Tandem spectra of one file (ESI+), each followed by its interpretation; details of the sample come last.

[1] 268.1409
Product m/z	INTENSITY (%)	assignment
70.066	22	C4H8N+
74.060	7	C3H8NO+
75.064	2
84.045	7	C4H6NO+
84.081	5	C5H10N+
86.097	4	C5H12N+
97.076	4	C5H9N2+
98.060	3	C5H8NO+
110.072	4	C5H8N3+
112.087	16	C5H10N3+
115.087	20	C5H11N2O+
120.081	4	C8H10N+
121.085	3
139.051	3	C6H7N2O2+
139.098	4	C6H11N4+
155.043	9
156.077	4	C6H10N3O2+
165.103	4	C9H13N2O+
166.087	3	C9H12NO2+
167.090	3
175.120	2	C6H15N4O2+ (loss of C5H3NO)
181.097	24	C9H13N2O2+ (loss of C2H5N3O)
208.109	7	C10H14N3O2+ (loss of CH4N2O)
209.093	48	C10H13N2O3+ (loss of CH5N3)
226.120	3	C10H16N3O3+ (loss of CH2N2)
240.146	8	C10H18N5O2+ (loss of CO)
251.114	22	C11H15N4O3+ (loss of NH3)
268.142	100	C11H18N5O3+ precursor
Annotation: Best ion formula, uncertain: C11H18N5O3+. Class: Carboxylic acids and derivatives. Confidence 0.80. It comes off at 1.8 min.

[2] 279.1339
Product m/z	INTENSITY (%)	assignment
56.050	4	C3H6N+
70.066	2	C4H8N+
72.081	1	C4H10N+
82.065	1	C5H8N+
84.045	3	C4H6NO+
84.081	3	C5H10N+
86.096	3	C5H12N+
91.866	2
100.039	6	C4H6NO2+
102.055	1	C4H8NO2+
103.045	1
104.053	3
116.071	6	C5H10NO2+
120.081	3	C8H10N+
128.071	6	C6H10NO2+
129.103	2	C6H13N2O+
130.050	1	C5H8NO3+
136.076	7	C8H10NO+
149.024	17	C8H5O3+
167.034	1	C8H7O4+
169.097	8	C8H13N2O2+
180.064	6
201.049	1
215.102	13	C9H15N2O4+ (loss of C5H4)
215.118	2	C13H15N2O+ (loss of CH2O2 + H2O)
233.128	2	C13H17N2O2+ (loss of CH2O2)
261.123	6
279.134	100	C14H19N2O4+ precursor
Annotation: Ion C14H19N2O4+, likely [M+H]+ of C14H18N2O4; structure open. Confidence 0.80. It comes off at 1.9 min.

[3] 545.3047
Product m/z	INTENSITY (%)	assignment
60.056	8
70.066	33	C4H8N+
84.045	7	C4H6NO+
86.097	3	C5H12N+
101.071	3	C4H9N2O+
102.055	6	C4H8NO2+
112.087	23	C5H10N3+
115.087	3	C5H11N2O+
129.066	4	C5H9N2O2+
132.102	3	C6H14NO2+
140.082	7	C6H10N3O+
157.109	10	C6H13N4O+
197.129	3	C10H17N2O2+
199.108	5	C9H15N2O3+
226.119	7	C10H16N3O3+
227.103	4	C10H15N2O4+
240.098	4	C10H14N3O4+
241.130	39	C10H17N4O3+
242.150	5	C11H20N3O3+
243.134	5
269.125	11	C11H17N4O4+
286.152	6	C11H20N5O4+
287.135	4	C11H19N4O5+
304.162	3	C11H22N5O5+
415.194	10	C16H27N6O7+
432.221	19	C16H30N7O7+
528.279	7	C22H38N7O8+ (loss of NH3)
545.305	100	C22H41N8O8+ precursor
Annotation: Ion C22H41N8O8+, likely [M+H]+ of C22H40N8O8; structure open. Class: Polypeptides. Confidence 0.98. It comes off at 1.9 min.

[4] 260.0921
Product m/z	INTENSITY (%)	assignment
80.050	25	C5H6N+
84.081	5
86.097	7
94.065	9	C6H8N+
107.049	8	C7H7O+
121.029	37	C7H5O2+
122.060	16	C7H8NO+
128.071	4	C6H10NO2+
145.065	17	C10H9O+
160.076	12	C10H10NO+
188.072	12	C11H10NO2+ (loss of C3H4O2)
188.107	100	C12H14NO+ (loss of C2O3)
214.086	8	C13H12NO2+ (loss of CH2O2)
216.102	26	C13H14NO2+ (loss of CO2)
242.150	6
Annotation: The ion is C14H14NO4+. Confidence 0.96. It comes off at 2.0 min.

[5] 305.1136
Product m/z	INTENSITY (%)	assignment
172.076	41	C11H10NO+
200.071	10	C12H10NO2+
200.107	100	C13H14NO+
217.134	55	C13H17N2O+ (loss of C2O4)
226.086	19	C14H12NO2+ (loss of CH5NO3)
261.124	13	C14H17N2O3+ (loss of CO2)
269.092	12	C15H13N2O3+ (loss of 2 H2O)
270.076	35	C15H12NO4+ (loss of H2O + NH3)
305.114	20	C15H17N2O5+ precursor
Annotation: The ion is C15H17N2O5+. Confidence 0.93. It comes off at 2.0 min.

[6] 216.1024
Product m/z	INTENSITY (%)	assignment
80.050	15	C5H6N+
82.065	4	C5H8N+
86.097	5
91.054	23	C7H7+
94.065	4	C6H8N+
98.097	29
121.029	22	C7H5O2+ (loss of C6H9N)
122.060	41	C7H8NO+ (loss of C6H6O)
124.076	6	C7H10NO+ (loss of C6H4O)
128.071	27	C6H10NO2+ (loss of C7H4)
145.065	11	C10H9O+ (loss of C3H5NO)
160.076	21	C10H10NO+ (loss of C3H4O)
171.081	5	C12H11O+ (loss of CH3NO)
188.071	27	C11H10NO2+ (loss of C2H4)
188.107	100	C12H14NO+ (loss of CO)
216.103	88	C13H14NO2+ precursor
Annotation: The ion is C13H14NO2+. Confidence 0.98. Co-elutes with scan 4, which gives this ion as a fragment: possibly formed in the source. It comes off at 2.0 min.

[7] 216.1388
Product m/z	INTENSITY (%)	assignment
91.054	38	C7H7+
98.097	54	C6H12N+
121.028	3
122.060	7	C7H8NO+ (loss of C7H10)
124.076	4	C7H10NO+ (loss of C7H8)
128.071	9
160.076	5	C10H10NO+ (loss of C4H8)
188.071	5
188.107	18	C12H14NO+ (loss of C2H4)
216.139	100	C14H18NO+ precursor
Annotation: The ion is C14H18NO+. Confidence 0.97. It comes off at 2.1 min.

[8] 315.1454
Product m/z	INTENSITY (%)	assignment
70.066	4	C4H8N+
83.061	100	C4H7N2+
84.045	4	C4H6NO+
84.081	4	C5H10N+
86.097	6	C5H12N+
128.082	5	C5H10N3O+
129.066	7	C5H9N2O2+
159.092	5	C10H11N2+
188.071	11	C11H10NO2+
269.140	14	C15H17N4O+ (loss of CH2O2)
315.146	97	C16H19N4O3+ precursor
Annotation: The ion is C16H19N4O3+. Class: Carboxylic acids and derivatives. Confidence 0.99. It comes off at 2.1 min.

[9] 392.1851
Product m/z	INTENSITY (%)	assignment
56.050	9	C3H6N+
70.066	17	C4H8N+
72.081	6	C4H10N+
84.045	13	C4H6NO+
84.081	10	C5H10N+
86.097	94	C5H12N+
102.055	5	C4H8NO2+
104.053	41	C4H10NS+
129.102	5	C6H13N2O+
130.050	9	C5H8NO3+
133.032	31	C5H9O2S+
136.076	5	C8H10NO+
141.103	6	C7H13N2O+
149.023	5	C8H5O3+
150.059	100	C5H12NO2S+
166.087	4	C9H12NO2+
168.065	6	C8H10NO3+
216.070	8	C9H14NO3S+
243.134	6	C11H19N2O4+
261.145	7	C11H21N2O5+
262.074	6	C10H16NO5S+
279.102	66	C10H19N2O5S+
298.177	7	C14H24N3O4+ (loss of C2H6O2S)
392.186	28	C16H30N3O6S+ precursor
Annotation: Ion C16H30N3O6S+, likely [M+H]+ of C16H29N3O6S; structure open. Class: Carboxylic acids and derivatives. Confidence 0.97. It comes off at 2.1 min.
Candidates for C16H29N3O6S [M+H]+, with the chance of each: 0.08 CCC(C)C(N)C(=O)NC(CCC(=O)NC(CCSC)C(=O)O)C(=O)O (in silico); 0.06 CSCCC(NC(=O)CCC(NC(=O)C(N)CC(C)C)C(=O)O)C(=O)O (in silico); 0.86 something else

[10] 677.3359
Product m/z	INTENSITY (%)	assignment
72.081	53	C4H10N+
74.060	30	C3H8NO+
84.045	10	C4H6NO+
86.097	17	C5H12N+
101.071	11	C4H9N2O+
119.082	6	C4H11N2O2+
141.102	9	C7H13N2O+
143.118	4	C7H15N2O+
148.061	25	C5H10NO4+
169.097	9	C8H13N2O2+
171.077	5	C7H11N2O3+
187.108	57	C8H15N2O3+
187.144	100	C9H19N2O2+
199.072	9	C8H11N2O4+
215.104	16	C10H11N6+
215.139	39	C10H19N2O3+
217.082	29	C8H13N2O5+
241.191	5	C13H25N2O2+
247.129	7	C10H19N2O5+
270.146	14	C12H20N3O4+
288.156	28	C12H22N3O5+
298.141	7	C13H20N3O5+
298.177	4	C14H24N3O4+
316.151	17	C13H22N3O6+
316.188	7	C14H26N3O5+
362.156	10
463.204	29	C18H31N4O10+
512.274	5
Annotation: Ion C28H49N6O13+, likely [M+H]+ of C28H48N6O13; structure open. Class: Carboxylic acids and derivatives. Confidence 0.97. It comes off at 2.2 min.

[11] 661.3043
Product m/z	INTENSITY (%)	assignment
55.055	7	C4H7+
70.029	45	C3H4NO+
72.081	100	C4H10N+
84.045	19	C4H6NO+
86.097	17	C5H12N+
88.040	27	C3H6NO2+
102.055	28	C4H8NO2+
130.050	21	C5H8NO3+
132.102	29	C6H14NO2+
133.061	7	C4H9N2O3+
143.118	9	C7H15N2O+
148.061	13	C5H10NO4+
169.098	12	C8H13N2O2+
185.056	18
187.108	11	C8H15N2O3+
199.072	25
201.087	8	C8H13N2O4+
203.140	30	C9H19N2O3+
213.051	9	C8H9N2O5+
215.103	13	C9H15N2O4+
217.082	61	C8H13N2O5+
228.050	7	C9H10NO6+
231.061	21	C8H11N2O6+
245.077	56	C9H13N2O6+
316.114	18	C12H18N3O7+
342.094	10	C13H16N3O8+
360.104	23	C13H18N3O9+
459.173	9	C18H27N4O10+
Annotation: Ion C27H45N6O13+, likely [M+H]+ of C27H44N6O13; structure open. Confidence 0.99. It comes off at 2.2 min.

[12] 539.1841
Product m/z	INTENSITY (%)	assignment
56.050	27	C3H6N+
61.011	8	C2H5S+
84.045	8	C4H6NO+
104.053	100	C4H10NS+
122.060	6	C7H8NO+
130.050	8	C5H8NO3+
133.032	33	C5H9O2S+
150.059	93	C5H12NO2S+
167.082	4	C8H11N2O2+
168.066	7	C8H10NO3+
170.064	8	C8H12NOS+
216.069	12	C9H14NO3S+
243.080	5
261.091	17
262.075	6	C10H16NO5S+
279.101	77
410.142	27	C15H28N3O6S2+
Annotation: Ion C20H35N4O9S2+, likely [M+H]+ of C20H34N4O9S2; structure open. Class: Carboxylic acids and derivatives. Confidence 0.98. It comes off at 2.2 min.
Candidates for C20H34N4O9S2 [M+H]+, with the chance of each: 0.19 CSCCC(NC(=O)CCC(NC(=O)C(CCSC)NC(=O)CCC(N)C(=O)O)C(=O)O)C(=O)O (in silico); 0.81 something else

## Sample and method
Organism listed for the study: Bacteria
Mass spectrometer: Q Exactive
Sample metadata: strain: JB182
Dataset: Cheese culture extracts 20190516
Tags: cheese, bacteria, siderophore
